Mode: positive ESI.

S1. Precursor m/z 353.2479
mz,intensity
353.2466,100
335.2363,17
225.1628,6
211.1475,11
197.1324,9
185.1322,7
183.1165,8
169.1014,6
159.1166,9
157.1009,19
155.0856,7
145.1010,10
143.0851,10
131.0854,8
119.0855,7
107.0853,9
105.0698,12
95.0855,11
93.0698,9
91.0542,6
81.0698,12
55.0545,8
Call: Main product ions: 335.2363 C24H31O+, 157.1009 C12H13+. Ion formula C24H33O2+; adduct and structure open. Likely class: Steroids and steroid derivatives. It comes off at 325 s.

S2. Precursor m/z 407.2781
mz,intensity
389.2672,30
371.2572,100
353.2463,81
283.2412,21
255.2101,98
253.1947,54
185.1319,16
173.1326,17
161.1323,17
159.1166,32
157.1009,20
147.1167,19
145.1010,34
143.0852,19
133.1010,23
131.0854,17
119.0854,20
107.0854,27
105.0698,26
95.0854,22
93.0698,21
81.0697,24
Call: Fragment formulas: 371.2572 C24H35O3+, 353.2463 C24H33O2+. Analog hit: Telocinobufagin | CC12CCC(O)CC1(O)CCC1C2CCC2(C)C(c3ccc(=O)oc3)CCC12O | [M+H]+ | delta +4.0313 | +H4. Ion C24H39O5+, neutral C24H38O5. The link is tentative. It comes off at 328 s.

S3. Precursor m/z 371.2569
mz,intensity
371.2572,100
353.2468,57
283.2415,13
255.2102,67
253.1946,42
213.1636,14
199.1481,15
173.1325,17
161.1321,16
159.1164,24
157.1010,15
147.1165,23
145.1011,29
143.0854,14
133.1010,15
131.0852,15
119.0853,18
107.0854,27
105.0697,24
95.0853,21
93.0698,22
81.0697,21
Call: Main product ions: 353.2468 C24H33O2+, 159.1164 C12H15+, 147.1165 C11H15+, 145.1011 C11H13+, 107.0854 C8H11+, 105.0697 C8H9+. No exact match. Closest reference: 9-acetyl-17-hydroxy-10,14-dimethyl-20-oxahexacyclo[11.9.0.0<2,10>.0<4,9>.0<14, 19>.0<19,21>]docosane, CC(=O)C12CCCCC1CC1C3CC4OC45CC(O)CCC5(C)C3CCC12C ([M+H-H2O]+ 369.2788), shifted by +1.9793 (+O -CH2). That gives C24H35O3+. The link is tentative. May be an in-source fragment of S2. It comes off at 328 s.

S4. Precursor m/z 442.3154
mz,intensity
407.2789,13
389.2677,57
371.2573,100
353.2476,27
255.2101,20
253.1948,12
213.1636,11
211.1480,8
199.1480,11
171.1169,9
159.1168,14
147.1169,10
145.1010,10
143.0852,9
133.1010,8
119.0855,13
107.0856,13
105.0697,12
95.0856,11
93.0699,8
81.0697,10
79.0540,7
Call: Fragment formulas: 389.2677 C24H37O4+, 371.2573 C24H35O3+, 353.2476 C24H33O2+, 159.1168 C12H15+, 119.0855 C9H11+, 107.0856 C8H11+. Ion C24H44NO6+, likely [M+NH4]+ of C24H40O6; structure open. Likely class: Steroids and steroid derivatives. It comes off at 329 s.
Possible structures for C24H40O6 [M+NH4]+ (probability): 1b,3a,7b-Trihydroxy-5b-cholanoic acid, CC12CCC3C(C(O)CC4CC(O)CC(O)C43C)C1CCC2C(O)CCCC(=O)O, p=0.05; CC(CC(O)C(=O)O)C1CC(O)C2C3C(O)CC4CC(O)CCC4(C)C3CCC12C, p=0.04; CC(C(O)CC(=O)O)C1CCC2C3C(O)CC4CC(O)CCC4(C)C3CC(O)C12C, p=0.03; other, p=0.88

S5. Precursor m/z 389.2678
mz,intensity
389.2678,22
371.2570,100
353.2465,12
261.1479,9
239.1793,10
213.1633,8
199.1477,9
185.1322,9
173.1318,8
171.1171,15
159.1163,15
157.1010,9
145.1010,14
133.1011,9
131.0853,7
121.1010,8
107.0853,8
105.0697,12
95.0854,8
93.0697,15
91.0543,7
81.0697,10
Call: Fragment formulas: 371.2570 C24H35O3+, 93.0697 C7H9+. Level 3: related to the [M+H]+ ion of 9-acetyl-17-hydroxy-10,14-dimethyl-20-oxahexacyclo[11.9.0.0<2,10>.0<4,9>.0<14, 19>.0<19,21>]docosane, CC(=O)C12CCCCC1CC1C3CC4OC45CC(O)CCC5(C)C3CCC12C, with +O -CH2 (+1.9793 Da). That gives C24H36O4 ([M+H]+). The link is tentative. Possibly an in-source product of S2. It comes off at 332 s.

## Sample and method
Source: Mus musculus
MS platform: Q Exactive
Study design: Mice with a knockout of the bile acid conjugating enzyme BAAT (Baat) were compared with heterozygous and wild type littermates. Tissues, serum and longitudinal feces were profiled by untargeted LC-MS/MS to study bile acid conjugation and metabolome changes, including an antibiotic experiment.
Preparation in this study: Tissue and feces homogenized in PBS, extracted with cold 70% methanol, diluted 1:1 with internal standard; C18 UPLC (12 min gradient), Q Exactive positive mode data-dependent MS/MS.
Sample metadata: extract: 70% methanol; material: ileum
Title: BAAT knockout mouse metabolome
